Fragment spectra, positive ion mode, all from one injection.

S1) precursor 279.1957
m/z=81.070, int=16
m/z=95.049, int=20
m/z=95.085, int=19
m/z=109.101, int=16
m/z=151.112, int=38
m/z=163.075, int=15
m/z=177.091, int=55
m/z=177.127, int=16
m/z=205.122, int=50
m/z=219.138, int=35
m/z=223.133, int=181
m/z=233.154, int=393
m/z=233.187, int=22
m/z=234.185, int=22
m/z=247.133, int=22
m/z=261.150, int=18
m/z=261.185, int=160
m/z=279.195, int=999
Composition C17H27O3+; not identified further. Eluted at 9.6 min.
Peak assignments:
- m/z 81.070 C6H9+
- m/z 95.049 C6H7O+
- m/z 95.085 C7H11+
- m/z 109.101 C8H13+
- m/z 151.112 C10H15O+
- m/z 177.091 C11H13O2+
- m/z 177.127 C12H17O+
- m/z 205.122 C13H17O2+ (C4H10O lost)
- m/z 219.138 C14H19O2+ (C3H8O lost)
- m/z 223.133 C13H19O3+ (C4H8 lost)
- m/z 233.154 C15H21O2+ (C2H6O lost)
- m/z 261.185 C17H25O2+ (H2O lost)
- m/z 279.195 C17H27O3+ precursor

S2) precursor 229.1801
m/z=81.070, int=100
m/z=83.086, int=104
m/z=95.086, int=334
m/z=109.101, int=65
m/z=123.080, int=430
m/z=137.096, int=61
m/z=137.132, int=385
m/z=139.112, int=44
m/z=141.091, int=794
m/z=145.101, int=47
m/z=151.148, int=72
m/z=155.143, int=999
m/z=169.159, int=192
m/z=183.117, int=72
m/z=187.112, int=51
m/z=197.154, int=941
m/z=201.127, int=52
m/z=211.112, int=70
Likely formula C13H24O3 ([M+H]+, ion C13H25O3+). Eluted at 9.6 min.
Peak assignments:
- m/z 81.070 C6H9+
- m/z 83.086 C6H11+
- m/z 95.086 C7H11+
- m/z 109.101 C8H13+
- m/z 123.080 C8H11O+
- m/z 137.132 C10H17+ (C3H8O3 lost)
- m/z 139.112 C9H15O+ (C4H10O2 lost)
- m/z 141.091 C8H13O2+ (C5H12O lost)
- m/z 145.101 C11H13+ (C2H12O3 lost)
- m/z 151.148 C11H19+ (C2H6O3 lost)
- m/z 155.143 C10H19O+ (C3H6O2 lost)
- m/z 169.159 C11H21O+ (C2H4O2 lost)
- m/z 197.154 C12H21O2+ (CH4O lost)

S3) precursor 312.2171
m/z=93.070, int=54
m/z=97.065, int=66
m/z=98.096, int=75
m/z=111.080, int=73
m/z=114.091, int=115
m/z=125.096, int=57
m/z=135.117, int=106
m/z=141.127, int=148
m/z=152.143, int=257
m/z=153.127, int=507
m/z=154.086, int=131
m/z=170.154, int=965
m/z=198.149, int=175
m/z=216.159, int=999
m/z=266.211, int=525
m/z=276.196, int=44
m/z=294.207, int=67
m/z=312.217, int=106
Composition C17H30NO4+; not identified further. Likely class: Carboxylic acids and derivatives. Eluted at 9.6 min.
Peak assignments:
- m/z 93.070 C7H9+
- m/z 97.065 C6H9O+
- m/z 98.096 C6H12N+
- m/z 111.080 C7H11O+
- m/z 114.091 C6H12NO+
- m/z 125.096 C8H13O+
- m/z 135.117 C10H15+
- m/z 141.127 C9H17O+
- m/z 152.143 C10H18N+
- m/z 153.127 C10H17O+
- m/z 154.086 C8H12NO2+
- m/z 170.154 C10H20NO+
- m/z 198.149 C11H20NO2+
- m/z 216.159 C11H22NO3+ (C6H8O lost)
- m/z 266.211 C16H28NO2+ (CH2O2 lost)
- m/z 276.196 C17H26NO2+ (2 H2O lost)
- m/z 294.207 C17H28NO3+ (H2O lost)
- m/z 312.217 C17H30NO4+ precursor

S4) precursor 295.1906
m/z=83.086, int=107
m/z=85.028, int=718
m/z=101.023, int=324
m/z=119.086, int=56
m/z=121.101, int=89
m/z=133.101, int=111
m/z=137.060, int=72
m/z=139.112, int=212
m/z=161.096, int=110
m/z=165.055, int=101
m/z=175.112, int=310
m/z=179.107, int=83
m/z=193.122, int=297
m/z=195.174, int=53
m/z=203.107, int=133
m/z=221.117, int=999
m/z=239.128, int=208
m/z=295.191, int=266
Likely formula C17H26O4 ([M+H]+, ion C17H27O4+). Eluted at 9.6 min.
Peak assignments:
- m/z 83.086 C6H11+
- m/z 85.028 C4H5O2+
- m/z 101.023 C4H5O3+
- m/z 119.086 C9H11+
- m/z 121.101 C9H13+
- m/z 133.101 C10H13+
- m/z 137.060 C8H9O2+
- m/z 139.112 C9H15O+
- m/z 161.096 C11H13O+
- m/z 165.055 C9H9O3+
- m/z 175.112 C12H15O+
- m/z 179.107 C11H15O2+
- m/z 193.122 C12H17O2+
- m/z 195.174 C13H23O+
- m/z 221.117 C13H17O3+ (C4H10O lost)
- m/z 239.128 C13H19O4+ (C4H8 lost)
- m/z 295.191 C17H27O4+ precursor

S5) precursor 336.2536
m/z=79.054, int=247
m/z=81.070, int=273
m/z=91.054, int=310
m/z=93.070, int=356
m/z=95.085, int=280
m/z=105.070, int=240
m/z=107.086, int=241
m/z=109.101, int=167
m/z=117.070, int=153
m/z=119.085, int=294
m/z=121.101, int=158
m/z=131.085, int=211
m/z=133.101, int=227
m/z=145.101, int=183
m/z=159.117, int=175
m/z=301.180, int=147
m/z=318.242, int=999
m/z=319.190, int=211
Composition C20H34NO3+; not identified further. Eluted at 9.7 min.
Peak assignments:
- m/z 79.054 C6H7+
- m/z 81.070 C6H9+
- m/z 91.054 C7H7+
- m/z 93.070 C7H9+
- m/z 95.085 C7H11+
- m/z 105.070 C8H9+
- m/z 107.086 C8H11+
- m/z 109.101 C8H13+
- m/z 117.070 C9H9+
- m/z 119.085 C9H11+
- m/z 121.101 C9H13+
- m/z 131.085 C10H11+
- m/z 133.101 C10H13+
- m/z 145.101 C11H13+
- m/z 159.117 C12H15+
- m/z 318.242 C20H32NO2+ (H2O lost)

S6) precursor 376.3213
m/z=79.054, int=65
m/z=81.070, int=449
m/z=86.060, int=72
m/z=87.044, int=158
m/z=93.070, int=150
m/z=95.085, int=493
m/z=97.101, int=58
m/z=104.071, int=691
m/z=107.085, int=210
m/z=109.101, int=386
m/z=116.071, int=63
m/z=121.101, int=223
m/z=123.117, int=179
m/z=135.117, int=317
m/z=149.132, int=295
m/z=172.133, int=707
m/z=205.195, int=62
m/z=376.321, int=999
Likely formula C24H41NO2 ([M+H]+, ion C24H42NO2+). Eluted at 9.7 min.
Peak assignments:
- m/z 79.054 C6H7+
- m/z 81.070 C6H9+
- m/z 86.060 C4H8NO+
- m/z 87.044 C4H7O2+
- m/z 93.070 C7H9+
- m/z 95.085 C7H11+
- m/z 97.101 C7H13+
- m/z 104.071 C4H10NO2+
- m/z 107.085 C8H11+
- m/z 109.101 C8H13+
- m/z 116.071 C5H10NO2+
- m/z 121.101 C9H13+
- m/z 123.117 C9H15+
- m/z 135.117 C10H15+
- m/z 149.132 C11H17+
- m/z 172.133 C9H18NO2+
- m/z 205.195 C15H25+
- m/z 376.321 C24H42NO2+ precursor

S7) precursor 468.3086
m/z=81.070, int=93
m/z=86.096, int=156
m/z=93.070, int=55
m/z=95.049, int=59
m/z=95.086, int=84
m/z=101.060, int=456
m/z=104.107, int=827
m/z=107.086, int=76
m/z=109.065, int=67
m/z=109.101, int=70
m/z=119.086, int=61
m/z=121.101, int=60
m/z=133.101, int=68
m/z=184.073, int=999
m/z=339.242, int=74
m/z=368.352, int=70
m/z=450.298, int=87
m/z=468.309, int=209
Lipid: LPC 14:0 (C22H46NO7P, [M+H]+). Eluted at 9.7 min.
Peak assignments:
- m/z 81.070 C6H9+
- m/z 86.096 C5H12N+
- m/z 93.070 C7H9+
- m/z 95.049 C6H7O+
- m/z 95.086 C7H11+
- m/z 101.060 C5H9O2+
- m/z 104.107 C5H14NO+
- m/z 107.086 C8H11+
- m/z 109.065 C7H9O+
- m/z 109.101 C8H13+
- m/z 119.086 C9H11+
- m/z 121.101 C9H13+
- m/z 133.101 C10H13+
- m/z 184.073 C5H15NO4P+
- m/z 450.298 C22H45NO6P+ (H2O lost)
- m/z 468.309 C22H47NO7P+ precursor

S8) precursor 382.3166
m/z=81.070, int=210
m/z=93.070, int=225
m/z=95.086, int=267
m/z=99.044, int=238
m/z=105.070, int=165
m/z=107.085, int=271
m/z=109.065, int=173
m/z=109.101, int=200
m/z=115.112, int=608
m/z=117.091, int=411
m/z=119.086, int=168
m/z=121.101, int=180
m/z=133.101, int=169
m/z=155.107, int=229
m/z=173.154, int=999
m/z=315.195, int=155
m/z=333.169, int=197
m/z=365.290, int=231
Likely formula C19H40O6 ([M+NH4]+, ion C19H44NO6+). Eluted at 9.7 min.
Peak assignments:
- m/z 81.070 C6H9+
- m/z 93.070 C7H9+
- m/z 95.086 C7H11+
- m/z 99.044 C5H7O2+
- m/z 105.070 C8H9+
- m/z 107.085 C8H11+
- m/z 109.065 C7H9O+
- m/z 109.101 C8H13+
- m/z 115.112 C7H15O+
- m/z 117.091 C6H13O2+
- m/z 119.086 C9H11+
- m/z 121.101 C9H13+
- m/z 133.101 C10H13+
- m/z 155.107 C9H15O2+
- m/z 173.154 C10H21O2+
- m/z 365.290 C19H41O6+ (NH3 lost)
Chance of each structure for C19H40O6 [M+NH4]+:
- 5,8,11,14-tetramethyl-4,7,10,13,16-pentaoxaicosan-2-ol, CCCCOCC(C)OCC(C)OCC(C)OCC(C)OCC(C)O (0.07)
- CCCCOC(C)COC(C)COC(C)COC(C)COC(C)CO (0.04)
- none of these (0.89)

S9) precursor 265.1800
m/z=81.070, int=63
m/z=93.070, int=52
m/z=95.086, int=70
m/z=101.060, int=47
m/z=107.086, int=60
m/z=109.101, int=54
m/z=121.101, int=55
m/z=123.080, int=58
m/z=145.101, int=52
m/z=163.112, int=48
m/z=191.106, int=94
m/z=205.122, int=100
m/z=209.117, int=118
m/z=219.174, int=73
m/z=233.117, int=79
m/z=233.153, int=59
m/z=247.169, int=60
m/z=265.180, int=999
Composition C16H25O3+; not identified further. Eluted at 9.8 min.
Peak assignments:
- m/z 81.070 C6H9+
- m/z 93.070 C7H9+
- m/z 95.086 C7H11+
- m/z 101.060 C5H9O2+
- m/z 107.086 C8H11+
- m/z 109.101 C8H13+
- m/z 121.101 C9H13+
- m/z 123.080 C8H11O+
- m/z 145.101 C11H13+
- m/z 163.112 C11H15O+
- m/z 191.106 C12H15O2+ (C4H10O lost)
- m/z 205.122 C13H17O2+ (C3H8O lost)
- m/z 209.117 C12H17O3+ (C4H8 lost)
- m/z 219.174 C15H23O+ (CH2O2 lost)
- m/z 233.153 C15H21O2+ (CH4O lost)
- m/z 247.169 C16H23O2+ (H2O lost)
- m/z 265.180 C16H25O3+ precursor

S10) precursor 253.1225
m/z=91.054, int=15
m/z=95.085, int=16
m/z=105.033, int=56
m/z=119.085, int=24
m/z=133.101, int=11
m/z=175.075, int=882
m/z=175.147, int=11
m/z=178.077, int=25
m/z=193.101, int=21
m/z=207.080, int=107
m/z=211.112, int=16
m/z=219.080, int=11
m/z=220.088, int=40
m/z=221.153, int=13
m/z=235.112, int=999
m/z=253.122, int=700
Likely formula C17H16O2 ([M+H]+, ion C17H17O2+). Eluted at 9.8 min.
Peak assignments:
- m/z 105.033 C7H5O+
- m/z 175.075 C11H11O2+ (C6H6 lost)
- m/z 207.080 C15H11O+ (C2H6O lost)
- m/z 235.112 C17H15O+ (H2O lost)
- m/z 253.122 C17H17O2+ precursor

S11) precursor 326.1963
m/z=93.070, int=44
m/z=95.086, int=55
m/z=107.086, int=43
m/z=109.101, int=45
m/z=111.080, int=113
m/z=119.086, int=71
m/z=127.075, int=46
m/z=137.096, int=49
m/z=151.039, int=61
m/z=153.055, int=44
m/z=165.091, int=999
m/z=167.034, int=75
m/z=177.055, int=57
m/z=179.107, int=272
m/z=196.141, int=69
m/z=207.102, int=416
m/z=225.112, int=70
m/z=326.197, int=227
Composition C17H28NO5+; not identified further. Eluted at 9.9 min.
Peak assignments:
- m/z 93.070 C7H9+
- m/z 95.086 C7H11+
- m/z 107.086 C8H11+
- m/z 109.101 C8H13+
- m/z 111.080 C7H11O+
- m/z 119.086 C9H11+
- m/z 127.075 C7H11O2+
- m/z 137.096 C9H13O+
- m/z 151.039 C8H7O3+
- m/z 153.055 C8H9O3+
- m/z 165.091 C10H13O2+
- m/z 167.034 C8H7O4+
- m/z 177.055 C10H9O3+
- m/z 179.107 C11H15O2+
- m/z 207.102 C12H15O3+
- m/z 225.112 C12H17O4+
- m/z 326.197 C17H28NO5+ precursor

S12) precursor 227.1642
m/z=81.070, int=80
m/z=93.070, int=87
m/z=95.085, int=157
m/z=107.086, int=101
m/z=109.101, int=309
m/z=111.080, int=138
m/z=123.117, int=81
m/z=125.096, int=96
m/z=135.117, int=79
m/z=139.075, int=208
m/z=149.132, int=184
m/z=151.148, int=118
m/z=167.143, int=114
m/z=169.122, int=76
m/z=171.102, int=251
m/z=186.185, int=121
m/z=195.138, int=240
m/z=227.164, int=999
Likely formula C13H22O3 ([M+H]+, ion C13H23O3+). Eluted at 9.9 min.
Peak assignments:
- m/z 81.070 C6H9+
- m/z 93.070 C7H9+
- m/z 95.085 C7H11+
- m/z 107.086 C8H11+
- m/z 109.101 C8H13+
- m/z 111.080 C7H11O+
- m/z 123.117 C9H15+
- m/z 125.096 C8H13O+
- m/z 135.117 C10H15+ (C3H8O3 lost)
- m/z 139.075 C8H11O2+ (C5H12O lost)
- m/z 149.132 C11H17+ (C2H6O3 lost)
- m/z 151.148 C11H19+ (C2H4O3 lost)
- m/z 167.143 C11H19O+ (C2H4O2 lost)
- m/z 169.122 C10H17O2+ (C3H6O lost)
- m/z 171.102 C9H15O3+ (C4H8 lost)
- m/z 195.138 C12H19O2+ (CH4O lost)
- m/z 227.164 C13H23O3+ precursor

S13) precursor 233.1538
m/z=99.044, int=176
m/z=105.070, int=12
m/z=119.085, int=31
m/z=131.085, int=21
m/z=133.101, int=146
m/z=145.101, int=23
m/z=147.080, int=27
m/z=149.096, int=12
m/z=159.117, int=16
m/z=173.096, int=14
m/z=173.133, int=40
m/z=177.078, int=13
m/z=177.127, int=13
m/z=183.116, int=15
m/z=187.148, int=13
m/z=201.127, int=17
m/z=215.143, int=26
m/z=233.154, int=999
Composition C15H21O2+; not identified further. Eluted at 9.9 min.
Peak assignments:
- m/z 99.044 C5H7O2+
- m/z 105.070 C8H9+
- m/z 119.085 C9H11+
- m/z 131.085 C10H11+
- m/z 133.101 C10H13+
- m/z 145.101 C11H13+ (C4H8O2 lost)
- m/z 147.080 C10H11O+ (C5H10O lost)
- m/z 149.096 C10H13O+ (C5H8O lost)
- m/z 159.117 C12H15+ (C3H6O2 lost)
- m/z 173.096 C12H13O+ (C3H8O lost)
- m/z 173.133 C13H17+ (C2H4O2 lost)
- m/z 177.127 C12H17O+ (C3H4O lost)
- m/z 183.116 C14H15+ (CH6O2 lost)
- m/z 187.148 C14H19+ (CH2O2 lost)
- m/z 201.127 C14H17O+ (CH4O lost)
- m/z 215.143 C15H19O+ (H2O lost)
- m/z 233.154 C15H21O2+ precursor

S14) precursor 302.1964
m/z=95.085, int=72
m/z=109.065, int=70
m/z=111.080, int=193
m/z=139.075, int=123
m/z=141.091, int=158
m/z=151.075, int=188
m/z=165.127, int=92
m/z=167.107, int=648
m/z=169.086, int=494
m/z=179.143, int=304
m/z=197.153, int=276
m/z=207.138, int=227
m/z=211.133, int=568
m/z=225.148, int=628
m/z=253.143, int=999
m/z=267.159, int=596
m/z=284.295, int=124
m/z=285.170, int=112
Composition C15H28NO5+; not identified further. Eluted at 10.0 min.
Peak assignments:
- m/z 95.085 C7H11+
- m/z 109.065 C7H9O+
- m/z 111.080 C7H11O+
- m/z 139.075 C8H11O2+
- m/z 141.091 C8H13O2+
- m/z 151.075 C9H11O2+
- m/z 165.127 C11H17O+
- m/z 167.107 C10H15O2+
- m/z 169.086 C9H13O3+
- m/z 179.143 C12H19O+
- m/z 197.153 C12H21O2+
- m/z 207.138 C13H19O2+ (C2H9NO3 lost)
- m/z 211.133 C12H19O3+ (C3H9NO2 lost)
- m/z 225.148 C13H21O3+ (C2H7NO2 lost)
- m/z 253.143 C14H21O4+ (CH7NO lost)
- m/z 267.159 C15H23O4+ (H2O + NH3 lost)
- m/z 285.170 C15H25O5+ (NH3 lost)

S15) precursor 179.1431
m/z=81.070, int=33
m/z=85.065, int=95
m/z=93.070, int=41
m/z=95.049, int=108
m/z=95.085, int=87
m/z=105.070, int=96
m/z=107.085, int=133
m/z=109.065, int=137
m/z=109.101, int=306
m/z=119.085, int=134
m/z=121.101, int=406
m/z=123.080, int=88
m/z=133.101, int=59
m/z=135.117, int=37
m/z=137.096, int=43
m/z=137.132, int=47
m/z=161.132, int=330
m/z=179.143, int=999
Composition C12H19O+; not identified further. Eluted at 10.0 min.
Peak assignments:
- m/z 81.070 C6H9+ (C6H10O lost)
- m/z 85.065 C5H9O+ (C7H10 lost)
- m/z 93.070 C7H9+ (C5H10O lost)
- m/z 95.049 C6H7O+ (C6H12 lost)
- m/z 95.085 C7H11+ (C5H8O lost)
- m/z 105.070 C8H9+ (C4H10O lost)
- m/z 107.085 C8H11+ (C4H8O lost)
- m/z 109.065 C7H9O+ (C5H10 lost)
- m/z 109.101 C8H13+ (C4H6O lost)
- m/z 119.085 C9H11+ (C3H8O lost)
- m/z 121.101 C9H13+ (C3H6O lost)
- m/z 123.080 C8H11O+ (C4H8 lost)
- m/z 133.101 C10H13+ (C2H6O lost)
- m/z 135.117 C10H15+ (C2H4O lost)
- m/z 137.096 C9H13O+ (C3H6 lost)
- m/z 137.132 C10H17+ (C2H2O lost)
- m/z 161.132 C12H17+ (H2O lost)
- m/z 179.143 C12H19O+ precursor

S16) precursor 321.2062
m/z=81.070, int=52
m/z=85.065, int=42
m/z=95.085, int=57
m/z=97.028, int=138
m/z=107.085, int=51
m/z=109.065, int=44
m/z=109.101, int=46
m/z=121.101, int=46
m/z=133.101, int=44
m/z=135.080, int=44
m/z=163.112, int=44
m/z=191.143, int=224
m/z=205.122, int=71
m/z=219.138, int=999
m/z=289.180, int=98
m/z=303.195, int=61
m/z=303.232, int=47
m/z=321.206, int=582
Likely formula C19H28O4 ([M+H]+, ion C19H29O4+). Eluted at 10.1 min.
Peak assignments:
- m/z 81.070 C6H9+
- m/z 85.065 C5H9O+
- m/z 95.085 C7H11+
- m/z 97.028 C5H5O2+
- m/z 107.085 C8H11+
- m/z 109.065 C7H9O+
- m/z 109.101 C8H13+
- m/z 121.101 C9H13+
- m/z 133.101 C10H13+
- m/z 135.080 C9H11O+
- m/z 163.112 C11H15O+
- m/z 191.143 C13H19O+
- m/z 205.122 C13H17O2+
- m/z 219.138 C14H19O2+
- m/z 289.180 C18H25O3+ (CH4O lost)
- m/z 303.195 C19H27O3+ (H2O lost)
- m/z 321.206 C19H29O4+ precursor

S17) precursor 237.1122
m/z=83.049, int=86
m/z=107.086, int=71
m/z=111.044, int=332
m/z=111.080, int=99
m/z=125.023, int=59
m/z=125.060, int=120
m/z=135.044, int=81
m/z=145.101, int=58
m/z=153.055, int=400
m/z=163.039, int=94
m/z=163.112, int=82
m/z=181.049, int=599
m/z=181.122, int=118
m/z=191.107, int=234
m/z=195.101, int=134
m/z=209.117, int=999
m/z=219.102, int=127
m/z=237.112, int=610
Composition C13H17O4+; not identified further. Eluted at 10.1 min.
Peak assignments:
- m/z 83.049 C5H7O+
- m/z 107.086 C8H11+
- m/z 111.044 C6H7O2+
- m/z 111.080 C7H11O+
- m/z 125.023 C6H5O3+
- m/z 125.060 C7H9O2+
- m/z 135.044 C8H7O2+
- m/z 145.101 C11H13+ (C2H4O4 lost)
- m/z 153.055 C8H9O3+ (C5H8O lost)
- m/z 163.039 C9H7O3+ (C4H10O lost)
- m/z 163.112 C11H15O+ (C2H2O3 lost)
- m/z 181.049 C9H9O4+ (C4H8 lost)
- m/z 181.122 C11H17O2+ (C2O2 lost)
- m/z 191.107 C12H15O2+ (CH2O2 lost)
- m/z 195.101 C11H15O3+ (C2H2O lost)
- m/z 209.117 C12H17O3+ (CO lost)
- m/z 219.102 C13H15O3+ (H2O lost)
- m/z 237.112 C13H17O4+ precursor

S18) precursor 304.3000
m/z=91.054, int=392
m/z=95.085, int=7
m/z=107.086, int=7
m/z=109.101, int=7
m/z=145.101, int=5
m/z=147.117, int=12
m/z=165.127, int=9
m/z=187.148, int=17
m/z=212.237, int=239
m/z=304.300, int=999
Composition C21H38N+; not identified further. Likely class: Benzene and substituted derivatives. Eluted at 10.1 min.
Peak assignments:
- m/z 91.054 C7H7+
- m/z 212.237 C14H30N+ (C7H8 lost)
- m/z 304.300 C21H38N+ precursor

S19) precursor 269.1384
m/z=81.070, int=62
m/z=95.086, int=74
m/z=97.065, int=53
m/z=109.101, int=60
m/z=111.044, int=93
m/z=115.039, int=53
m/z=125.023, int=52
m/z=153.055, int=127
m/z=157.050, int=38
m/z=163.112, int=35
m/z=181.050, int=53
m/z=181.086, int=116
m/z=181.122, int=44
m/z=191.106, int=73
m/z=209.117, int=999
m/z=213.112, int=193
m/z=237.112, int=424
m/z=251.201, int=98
Composition C14H21O5+; not identified further. Eluted at 10.1 min.
Peak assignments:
- m/z 81.070 C6H9+
- m/z 95.086 C7H11+
- m/z 97.065 C6H9O+
- m/z 109.101 C8H13+
- m/z 111.044 C6H7O2+
- m/z 115.039 C5H7O3+
- m/z 125.023 C6H5O3+
- m/z 153.055 C8H9O3+
- m/z 181.050 C9H9O4+ (C5H12O lost)
- m/z 181.086 C10H13O3+ (C4H8O2 lost)
- m/z 181.122 C11H17O2+ (C3H4O3 lost)
- m/z 191.106 C12H15O2+ (C2H6O3 lost)
- m/z 209.117 C12H17O3+ (C2H4O2 lost)
- m/z 213.112 C11H17O4+ (C3H4O lost)
- m/z 237.112 C13H17O4+ (CH4O lost)

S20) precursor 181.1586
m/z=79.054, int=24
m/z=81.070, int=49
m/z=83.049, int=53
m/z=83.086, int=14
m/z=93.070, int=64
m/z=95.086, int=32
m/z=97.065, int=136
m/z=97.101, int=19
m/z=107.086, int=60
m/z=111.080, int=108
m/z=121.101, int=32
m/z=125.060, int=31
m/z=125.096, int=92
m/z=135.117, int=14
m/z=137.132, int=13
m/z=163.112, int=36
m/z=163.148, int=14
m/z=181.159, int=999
Composition C12H21O+; not identified further. Eluted at 10.1 min.
Peak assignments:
- m/z 79.054 C6H7+
- m/z 81.070 C6H9+
- m/z 83.049 C5H7O+ (C7H14 lost)
- m/z 83.086 C6H11+ (C6H10O lost)
- m/z 93.070 C7H9+ (C5H12O lost)
- m/z 95.086 C7H11+ (C5H10O lost)
- m/z 97.065 C6H9O+ (C6H12 lost)
- m/z 97.101 C7H13+ (C5H8O lost)
- m/z 107.086 C8H11+ (C4H10O lost)
- m/z 111.080 C7H11O+ (C5H10 lost)
- m/z 121.101 C9H13+ (C3H8O lost)
- m/z 125.096 C8H13O+ (C4H8 lost)
- m/z 135.117 C10H15+ (C2H6O lost)
- m/z 137.132 C10H17+ (C2H4O lost)
- m/z 163.148 C12H19+ (H2O lost)
- m/z 181.159 C12H21O+ precursor

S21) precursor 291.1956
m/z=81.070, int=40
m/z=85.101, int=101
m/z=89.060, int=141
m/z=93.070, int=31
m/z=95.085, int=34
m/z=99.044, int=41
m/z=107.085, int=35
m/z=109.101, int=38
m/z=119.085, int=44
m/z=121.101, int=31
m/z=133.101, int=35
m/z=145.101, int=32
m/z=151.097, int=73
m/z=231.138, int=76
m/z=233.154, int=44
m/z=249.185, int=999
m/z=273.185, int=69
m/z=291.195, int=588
Composition C18H27O3+; not identified further. Eluted at 10.1 min.
Peak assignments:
- m/z 85.101 C6H13+
- m/z 99.044 C5H7O2+
- m/z 119.085 C9H11+
- m/z 231.138 C15H19O2+ (C3H8O lost)
- m/z 233.154 C15H21O2+ (C3H6O lost)
- m/z 249.185 C16H25O2+ (C2H2O lost)
- m/z 273.185 C18H25O2+ (H2O lost)
- m/z 291.195 C18H27O3+ precursor

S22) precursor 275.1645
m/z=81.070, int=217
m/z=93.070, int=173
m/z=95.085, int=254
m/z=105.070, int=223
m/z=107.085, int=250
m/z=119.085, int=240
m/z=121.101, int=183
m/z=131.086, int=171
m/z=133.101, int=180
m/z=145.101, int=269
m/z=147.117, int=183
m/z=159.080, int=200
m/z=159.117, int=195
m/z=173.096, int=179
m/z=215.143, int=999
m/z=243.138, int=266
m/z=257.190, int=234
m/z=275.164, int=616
Composition C17H23O3+; not identified further. Eluted at 10.2 min.
Peak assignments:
- m/z 81.070 C6H9+
- m/z 93.070 C7H9+
- m/z 95.085 C7H11+
- m/z 105.070 C8H9+
- m/z 107.085 C8H11+
- m/z 119.085 C9H11+
- m/z 121.101 C9H13+
- m/z 131.086 C10H11+
- m/z 133.101 C10H13+
- m/z 145.101 C11H13+
- m/z 147.117 C11H15+
- m/z 159.080 C11H11O+
- m/z 159.117 C12H15+
- m/z 173.096 C12H13O+
- m/z 215.143 C15H19O+ (C2H4O2 lost)
- m/z 243.138 C16H19O2+ (CH4O lost)
- m/z 275.164 C17H23O3+ precursor

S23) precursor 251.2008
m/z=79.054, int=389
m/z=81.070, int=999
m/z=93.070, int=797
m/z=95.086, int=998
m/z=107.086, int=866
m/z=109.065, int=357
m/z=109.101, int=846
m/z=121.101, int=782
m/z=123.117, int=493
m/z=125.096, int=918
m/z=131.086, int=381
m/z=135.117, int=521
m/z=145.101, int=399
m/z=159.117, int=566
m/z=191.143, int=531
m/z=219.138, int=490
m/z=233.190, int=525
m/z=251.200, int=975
Composition C16H27O2+; not identified further. Eluted at 10.2 min.
Peak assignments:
- m/z 79.054 C6H7+
- m/z 81.070 C6H9+
- m/z 93.070 C7H9+
- m/z 95.086 C7H11+
- m/z 107.086 C8H11+
- m/z 109.065 C7H9O+
- m/z 109.101 C8H13+
- m/z 121.101 C9H13+
- m/z 123.117 C9H15+
- m/z 125.096 C8H13O+
- m/z 131.086 C10H11+
- m/z 135.117 C10H15+
- m/z 191.143 C13H19O+ (C3H8O lost)
- m/z 233.190 C16H25O+ (H2O lost)
- m/z 251.200 C16H27O2+ precursor

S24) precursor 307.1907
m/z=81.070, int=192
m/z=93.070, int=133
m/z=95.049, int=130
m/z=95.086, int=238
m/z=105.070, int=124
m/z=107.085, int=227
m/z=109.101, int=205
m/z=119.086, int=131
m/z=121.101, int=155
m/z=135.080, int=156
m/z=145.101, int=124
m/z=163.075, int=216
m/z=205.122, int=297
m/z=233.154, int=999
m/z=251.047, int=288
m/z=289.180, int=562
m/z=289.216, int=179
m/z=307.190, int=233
Composition C18H27O4+; not identified further. Eluted at 10.2 min.
Peak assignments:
- m/z 81.070 C6H9+
- m/z 93.070 C7H9+
- m/z 95.049 C6H7O+
- m/z 95.086 C7H11+
- m/z 105.070 C8H9+
- m/z 107.085 C8H11+
- m/z 109.101 C8H13+
- m/z 119.086 C9H11+
- m/z 121.101 C9H13+
- m/z 135.080 C9H11O+
- m/z 145.101 C11H13+
- m/z 163.075 C10H11O2+
- m/z 205.122 C13H17O2+
- m/z 233.154 C15H21O2+ (C3H6O2 lost)
- m/z 289.180 C18H25O3+ (H2O lost)
- m/z 307.190 C18H27O4+ precursor

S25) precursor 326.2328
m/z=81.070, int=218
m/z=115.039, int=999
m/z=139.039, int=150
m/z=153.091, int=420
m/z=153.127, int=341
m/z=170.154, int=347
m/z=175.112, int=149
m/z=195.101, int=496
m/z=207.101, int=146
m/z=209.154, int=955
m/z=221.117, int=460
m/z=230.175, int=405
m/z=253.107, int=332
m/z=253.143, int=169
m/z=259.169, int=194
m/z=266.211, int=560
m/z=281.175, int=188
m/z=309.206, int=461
Composition C18H32NO4+; not identified further. Eluted at 10.3 min.
Peak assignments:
- m/z 81.070 C6H9+
- m/z 115.039 C5H7O3+
- m/z 139.039 C7H7O3+
- m/z 153.091 C9H13O2+
- m/z 153.127 C10H17O+
- m/z 170.154 C10H20NO+
- m/z 175.112 C12H15O+
- m/z 195.101 C11H15O3+
- m/z 209.154 C13H21O2+
- m/z 230.175 C12H24NO3+ (C6H8O lost)
- m/z 253.143 C14H21O4+ (C4H11N lost)
- m/z 259.169 C17H23O2+ (CH9NO2 lost)
- m/z 266.211 C16H28NO2+ (C2H4O2 lost)
- m/z 281.175 C16H25O4+ (C2H7N lost)
- m/z 309.206 C18H29O4+ (NH3 lost)

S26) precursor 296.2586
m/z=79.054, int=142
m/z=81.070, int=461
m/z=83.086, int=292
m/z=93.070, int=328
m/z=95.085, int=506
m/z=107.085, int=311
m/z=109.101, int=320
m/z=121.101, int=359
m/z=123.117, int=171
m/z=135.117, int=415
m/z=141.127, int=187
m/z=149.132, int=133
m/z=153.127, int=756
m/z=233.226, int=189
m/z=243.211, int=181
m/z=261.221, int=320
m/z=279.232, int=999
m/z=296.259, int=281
Composition C18H34NO2+; not identified further. Eluted at 10.3 min.
Peak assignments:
- m/z 79.054 C6H7+
- m/z 81.070 C6H9+
- m/z 83.086 C6H11+
- m/z 93.070 C7H9+
- m/z 95.085 C7H11+
- m/z 107.085 C8H11+
- m/z 109.101 C8H13+
- m/z 121.101 C9H13+
- m/z 123.117 C9H15+
- m/z 135.117 C10H15+
- m/z 141.127 C9H17O+
- m/z 149.132 C11H17+
- m/z 153.127 C10H17O+
- m/z 233.226 C17H29+ (CH5NO2 lost)
- m/z 243.211 C18H27+ (2 H2O + NH3 lost)
- m/z 261.221 C18H29O+ (H2O + NH3 lost)
- m/z 279.232 C18H31O2+ (NH3 lost)
- m/z 296.259 C18H34NO2+ precursor

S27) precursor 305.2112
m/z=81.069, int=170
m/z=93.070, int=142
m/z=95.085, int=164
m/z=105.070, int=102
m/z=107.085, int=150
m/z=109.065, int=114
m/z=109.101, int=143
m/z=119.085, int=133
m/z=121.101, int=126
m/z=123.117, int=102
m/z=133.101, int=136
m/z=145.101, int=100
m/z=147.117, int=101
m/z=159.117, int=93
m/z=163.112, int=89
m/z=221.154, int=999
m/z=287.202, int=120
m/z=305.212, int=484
Composition C19H29O3+; not identified further. Eluted at 10.3 min.
Peak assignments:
- m/z 81.069 C6H9+
- m/z 93.070 C7H9+
- m/z 95.085 C7H11+
- m/z 105.070 C8H9+
- m/z 107.085 C8H11+
- m/z 109.065 C7H9O+
- m/z 109.101 C8H13+
- m/z 119.085 C9H11+
- m/z 121.101 C9H13+
- m/z 123.117 C9H15+
- m/z 133.101 C10H13+
- m/z 145.101 C11H13+
- m/z 147.117 C11H15+
- m/z 159.117 C12H15+
- m/z 163.112 C11H15O+
- m/z 221.154 C14H21O2+ (C5H8O lost)
- m/z 305.212 C19H29O3+ precursor

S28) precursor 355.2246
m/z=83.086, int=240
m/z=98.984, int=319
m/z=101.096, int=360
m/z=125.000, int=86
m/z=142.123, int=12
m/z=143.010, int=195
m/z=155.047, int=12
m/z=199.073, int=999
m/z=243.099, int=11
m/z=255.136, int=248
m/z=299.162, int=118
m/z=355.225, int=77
Likely formula C16H35O6P ([M+H]+, ion C16H36O6P+). Eluted at 10.4 min.
Peak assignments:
- m/z 83.086 C6H11+
- m/z 98.984 H4O4P+
- m/z 101.096 C6H13O+
- m/z 125.000 C2H6O4P+
- m/z 143.010 C2H8O5P+
- m/z 199.073 C6H16O5P+
- m/z 255.136 C10H24O5P+
- m/z 299.162 C12H28O6P+ (C4H8 lost)
- m/z 355.225 C16H36O6P+ precursor
Chance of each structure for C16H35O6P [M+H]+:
- CCCCOCCOP(=O)(OCCCC)OCCOCCCC (in silico) (0.22)
- none of these (0.78)

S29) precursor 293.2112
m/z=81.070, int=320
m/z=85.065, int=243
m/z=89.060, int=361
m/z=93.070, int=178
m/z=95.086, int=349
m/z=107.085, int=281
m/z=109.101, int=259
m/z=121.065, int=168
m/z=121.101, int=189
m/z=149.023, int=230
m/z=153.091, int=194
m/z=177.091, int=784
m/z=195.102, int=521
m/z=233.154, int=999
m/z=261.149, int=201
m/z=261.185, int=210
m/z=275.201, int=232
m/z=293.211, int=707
Composition C18H29O3+; not identified further. Eluted at 10.4 min.
Peak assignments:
- m/z 81.070 C6H9+
- m/z 85.065 C5H9O+
- m/z 93.070 C7H9+
- m/z 95.086 C7H11+
- m/z 107.085 C8H11+
- m/z 109.101 C8H13+
- m/z 121.065 C8H9O+
- m/z 121.101 C9H13+
- m/z 153.091 C9H13O2+
- m/z 177.091 C11H13O2+
- m/z 195.102 C11H15O3+ (C7H14 lost)
- m/z 233.154 C15H21O2+ (C3H8O lost)
- m/z 261.185 C17H25O2+ (CH4O lost)
- m/z 275.201 C18H27O2+ (H2O lost)
- m/z 293.211 C18H29O3+ precursor

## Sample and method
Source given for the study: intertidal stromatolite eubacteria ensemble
Acquired on: Q Exactive
Run details: method: C18 reverse phase, positive ESI, Q Exactive; site: S9; setting: marine water; material: pool water (dissolved organic matter)
Title: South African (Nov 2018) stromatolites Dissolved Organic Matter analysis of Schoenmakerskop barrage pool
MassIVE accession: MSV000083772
